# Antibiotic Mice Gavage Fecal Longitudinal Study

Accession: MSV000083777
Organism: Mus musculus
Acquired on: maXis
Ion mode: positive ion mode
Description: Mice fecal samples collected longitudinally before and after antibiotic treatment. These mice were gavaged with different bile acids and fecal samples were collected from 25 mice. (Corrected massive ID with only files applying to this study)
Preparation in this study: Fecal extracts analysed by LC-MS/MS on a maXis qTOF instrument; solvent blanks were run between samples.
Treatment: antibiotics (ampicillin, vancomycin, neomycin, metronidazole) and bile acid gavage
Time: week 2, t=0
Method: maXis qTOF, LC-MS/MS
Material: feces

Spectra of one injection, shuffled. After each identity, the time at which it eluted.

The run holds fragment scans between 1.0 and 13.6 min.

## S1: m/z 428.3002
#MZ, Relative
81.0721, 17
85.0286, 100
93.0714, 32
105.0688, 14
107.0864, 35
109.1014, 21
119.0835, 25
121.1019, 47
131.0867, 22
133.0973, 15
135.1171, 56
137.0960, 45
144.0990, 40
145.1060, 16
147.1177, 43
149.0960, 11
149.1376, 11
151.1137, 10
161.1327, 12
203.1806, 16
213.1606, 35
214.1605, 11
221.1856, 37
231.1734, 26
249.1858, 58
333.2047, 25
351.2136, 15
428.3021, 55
Composition C23H42NO6+; not identified further. It comes off at 5.4 min.
Peak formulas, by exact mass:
428.3021 = C23H42NO6+ precursor
333.2047 = C20H29O4+ (C3H13NO2 lost)
249.1858 = C16H25O2+
231.1734 = C16H23O+
203.1806 = C15H23+
161.1327 = C12H17+
149.0960 = C10H13O+
147.1177 = C11H15+
137.0960 = C9H13O+
135.1171 = C10H15+
121.1019 = C9H13+
109.1014 = C8H13+
107.0864 = C8H11+
85.0286 = C4H5O2+

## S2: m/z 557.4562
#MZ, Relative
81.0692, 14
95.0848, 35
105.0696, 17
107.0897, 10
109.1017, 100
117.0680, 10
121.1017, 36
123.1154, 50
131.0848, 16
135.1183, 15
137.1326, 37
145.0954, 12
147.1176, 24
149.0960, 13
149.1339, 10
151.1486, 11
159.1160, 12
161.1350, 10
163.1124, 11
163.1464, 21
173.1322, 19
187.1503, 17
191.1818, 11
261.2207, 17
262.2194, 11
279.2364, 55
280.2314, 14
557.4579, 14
Composition C36H61O4+; not identified further. Class: Fatty Acyls. It comes off at 7.9 min.
Peak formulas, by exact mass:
557.4579 = C36H61O4+ precursor
261.2207 = C18H29O+
173.1322 = C13H17+
163.1124 = C11H15O+
159.1160 = C12H15+
151.1486 = C11H19+
149.0960 = C10H13O+
147.1176 = C11H15+
137.1326 = C10H17+
131.0848 = C10H11+
121.1017 = C9H13+
109.1017 = C8H13+
105.0696 = C8H9+
95.0848 = C7H11+
81.0692 = C6H9+

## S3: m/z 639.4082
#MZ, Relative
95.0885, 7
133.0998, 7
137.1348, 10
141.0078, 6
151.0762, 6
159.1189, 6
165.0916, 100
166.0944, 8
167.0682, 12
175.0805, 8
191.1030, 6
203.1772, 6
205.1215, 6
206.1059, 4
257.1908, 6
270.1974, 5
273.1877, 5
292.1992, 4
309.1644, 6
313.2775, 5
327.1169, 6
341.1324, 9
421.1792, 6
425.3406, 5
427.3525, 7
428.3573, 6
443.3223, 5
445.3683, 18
Composition C35H59O10+; not identified further. It comes off at 6.1 min.
Peak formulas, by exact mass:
445.3683 = C29H49O3+
425.3406 = C29H45O2+
309.1644 = C24H21+
257.1908 = C18H25O+
205.1215 = C13H17O2+
165.0916 = C10H13O2+
151.0762 = C9H11O2+

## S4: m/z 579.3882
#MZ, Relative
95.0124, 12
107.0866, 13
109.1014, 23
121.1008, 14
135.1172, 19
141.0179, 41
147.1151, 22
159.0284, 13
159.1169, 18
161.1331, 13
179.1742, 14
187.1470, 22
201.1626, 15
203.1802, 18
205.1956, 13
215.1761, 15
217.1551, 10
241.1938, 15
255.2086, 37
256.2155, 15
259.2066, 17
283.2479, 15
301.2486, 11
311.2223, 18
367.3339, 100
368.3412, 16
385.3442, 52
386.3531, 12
Composition C33H55O8+; not identified further. It comes off at 6.9 min.
Peak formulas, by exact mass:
386.3531 = C27H46O+•
385.3442 = C27H45O+
367.3339 = C27H43+
311.2223 = C18H31O4+
259.2066 = C18H27O+
241.1938 = C18H25+
205.1956 = C15H25+
203.1802 = C15H23+
201.1626 = C15H21+
187.1470 = C14H19+
161.1331 = C12H17+
159.1169 = C12H15+
159.0284 = C6H7O5+
141.0179 = C6H5O4+
135.1172 = C10H15+
121.1008 = C9H13+
109.1014 = C8H13+
95.0124 = C5H3O2+

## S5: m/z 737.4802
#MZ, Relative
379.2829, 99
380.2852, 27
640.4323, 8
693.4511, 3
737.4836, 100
Likely formula C40H66N4O7 ([M+Na]+, ion C40H66N4NaO7+). This ion alone may not settle the call. It comes off at 8.2 min.

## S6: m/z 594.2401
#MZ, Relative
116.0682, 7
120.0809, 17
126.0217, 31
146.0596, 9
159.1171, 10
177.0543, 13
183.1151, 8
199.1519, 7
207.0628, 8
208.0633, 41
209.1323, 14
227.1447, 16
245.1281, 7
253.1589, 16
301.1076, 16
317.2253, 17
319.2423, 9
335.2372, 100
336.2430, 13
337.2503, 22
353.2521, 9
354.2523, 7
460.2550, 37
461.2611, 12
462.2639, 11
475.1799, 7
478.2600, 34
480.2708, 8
Composition C26H44NO10S2+; not identified further. Class: Steroids and steroid derivatives. It comes off at 4.0 min.
Peak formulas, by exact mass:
335.2372 = C24H31O+
319.2423 = C24H31+
317.2253 = C24H29+
253.1589 = C18H21O+
209.1323 = C16H17+
208.0633 = C7H14NO4S+
199.1519 = C12H23S+
177.0543 = C10H9O3+
159.1171 = C12H15+
146.0596 = C9H8NO+
126.0217 = C2H8NO3S+
120.0809 = C8H10N+

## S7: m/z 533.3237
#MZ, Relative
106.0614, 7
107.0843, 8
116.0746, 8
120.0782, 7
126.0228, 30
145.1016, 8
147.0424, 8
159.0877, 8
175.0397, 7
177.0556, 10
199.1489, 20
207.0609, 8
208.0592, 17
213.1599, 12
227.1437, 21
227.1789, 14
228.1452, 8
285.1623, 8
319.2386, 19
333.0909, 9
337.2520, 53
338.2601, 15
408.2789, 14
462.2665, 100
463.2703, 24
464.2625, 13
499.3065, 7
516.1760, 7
Level 3: C26H45NO7S | [M+NH4]+ | Taurocholic acid or isomer | CC(CCC(=O)NCCS(=O)(=O)O)C1CCC2C3C(O)CC4CC(O)CCC4(C)C3CC(O)C12C. It comes off at 4.6 min.
Peak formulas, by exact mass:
462.2665 = C26H40NO4S+ (H9NO3 lost)
338.2601 = C24H34O+•
319.2386 = C19H31N2O2+
227.1789 = C17H23+
227.1437 = C16H19O+
213.1599 = C11H21N2O2+
208.0592 = C10H10NO4+
199.1489 = C15H19+
145.1016 = C11H13+
126.0228 = C2H8NO3S+

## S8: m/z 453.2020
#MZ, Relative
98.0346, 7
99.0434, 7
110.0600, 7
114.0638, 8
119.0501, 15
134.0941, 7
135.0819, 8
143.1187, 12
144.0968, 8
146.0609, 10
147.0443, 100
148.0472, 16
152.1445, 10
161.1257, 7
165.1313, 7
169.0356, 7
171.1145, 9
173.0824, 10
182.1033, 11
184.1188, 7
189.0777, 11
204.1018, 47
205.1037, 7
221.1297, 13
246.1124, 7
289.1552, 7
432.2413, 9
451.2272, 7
Composition C25H29N2O6+; not identified further. It comes off at 4.2 min.
Peak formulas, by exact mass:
289.1552 = C16H21N2O3+
246.1124 = C14H16NO3+
221.1297 = C12H17N2O2+
204.1018 = C12H14NO2+
189.0777 = C11H11NO2+•
182.1033 = C6H16NO5+
147.0443 = C9H7O2+
146.0609 = C9H8NO+
143.1187 = C7H15N2O+
119.0501 = C8H7O+
110.0600 = C6H8NO+
99.0434 = C5H7O2+

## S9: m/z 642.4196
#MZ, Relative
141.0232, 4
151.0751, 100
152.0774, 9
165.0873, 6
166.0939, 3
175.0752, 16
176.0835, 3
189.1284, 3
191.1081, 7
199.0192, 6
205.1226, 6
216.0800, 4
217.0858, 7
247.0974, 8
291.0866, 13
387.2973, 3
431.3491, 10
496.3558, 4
Likely formula C34H56O10 ([M+NH4]+, ion C34H60NO10+). Class: Prenol lipids. It comes off at 6.5 min.
Peak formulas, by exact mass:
291.0866 = C15H15O6+
247.0974 = C14H15O4+
217.0858 = C13H13O3+
205.1226 = C13H17O2+
175.0752 = C11H11O2+
151.0751 = C9H11O2+

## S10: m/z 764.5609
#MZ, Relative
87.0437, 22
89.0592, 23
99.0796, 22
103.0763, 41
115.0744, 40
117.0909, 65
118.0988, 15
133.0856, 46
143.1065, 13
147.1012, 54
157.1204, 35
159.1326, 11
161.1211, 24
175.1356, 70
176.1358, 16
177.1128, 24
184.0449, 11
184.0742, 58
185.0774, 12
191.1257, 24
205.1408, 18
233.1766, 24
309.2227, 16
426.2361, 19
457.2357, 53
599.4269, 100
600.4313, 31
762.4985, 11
Level 3: PC O-36:6 | C44H78NO7P | [M+H]+. Only the total of carbons and double bonds is known. It comes off at 9.5 min.
Peak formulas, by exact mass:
457.2357 = C23H38O7P+
309.2227 = C22H29O+
233.1766 = C15H23NO+•
184.0742 = C5H15NO4P+
175.1356 = C12H17N+•
147.1012 = C7H15O3+
143.1065 = C8H15O2+
117.0909 = C6H13O2+
115.0744 = C6H11O2+
103.0763 = C5H11O2+
99.0796 = C6H11O+
87.0437 = C4H7O2+

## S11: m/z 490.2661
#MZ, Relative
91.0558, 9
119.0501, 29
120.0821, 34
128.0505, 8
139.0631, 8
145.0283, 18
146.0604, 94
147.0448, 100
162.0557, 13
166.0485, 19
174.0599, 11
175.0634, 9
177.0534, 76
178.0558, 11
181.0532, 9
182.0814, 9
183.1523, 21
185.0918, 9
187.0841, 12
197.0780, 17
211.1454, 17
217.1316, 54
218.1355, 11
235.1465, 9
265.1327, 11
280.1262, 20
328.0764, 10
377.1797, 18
Likely formula C24H35N5O6 ([M+H]+, ion C24H36N5O6+). It comes off at 3.9 min.
Peak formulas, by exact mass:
377.1797 = C18H25N4O5+
280.1262 = C8H18N5O6+
265.1327 = C17H17N2O+
235.1465 = C18H19+
211.1454 = C11H19N2O2+
197.0780 = C5H13N2O6+
185.0918 = C8H13N2O3+
182.0814 = C9H12NO3+
166.0485 = C6H6N4O2+•
162.0557 = C9H8NO2+
147.0448 = C9H7O2+
146.0604 = C9H8NO+
145.0283 = C9H5O2+
128.0505 = C9H6N+
119.0501 = C8H7O+

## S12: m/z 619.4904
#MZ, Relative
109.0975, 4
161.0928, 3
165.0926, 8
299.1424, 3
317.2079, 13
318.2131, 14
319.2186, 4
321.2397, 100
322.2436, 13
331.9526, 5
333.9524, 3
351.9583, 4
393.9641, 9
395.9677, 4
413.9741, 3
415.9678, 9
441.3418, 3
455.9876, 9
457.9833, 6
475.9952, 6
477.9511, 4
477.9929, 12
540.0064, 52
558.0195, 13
Composition C36H68NaO6+; not identified further. It comes off at 6.9 min.
Peak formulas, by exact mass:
321.2397 = C18H34NaO3+
317.2079 = C18H30NaO3+
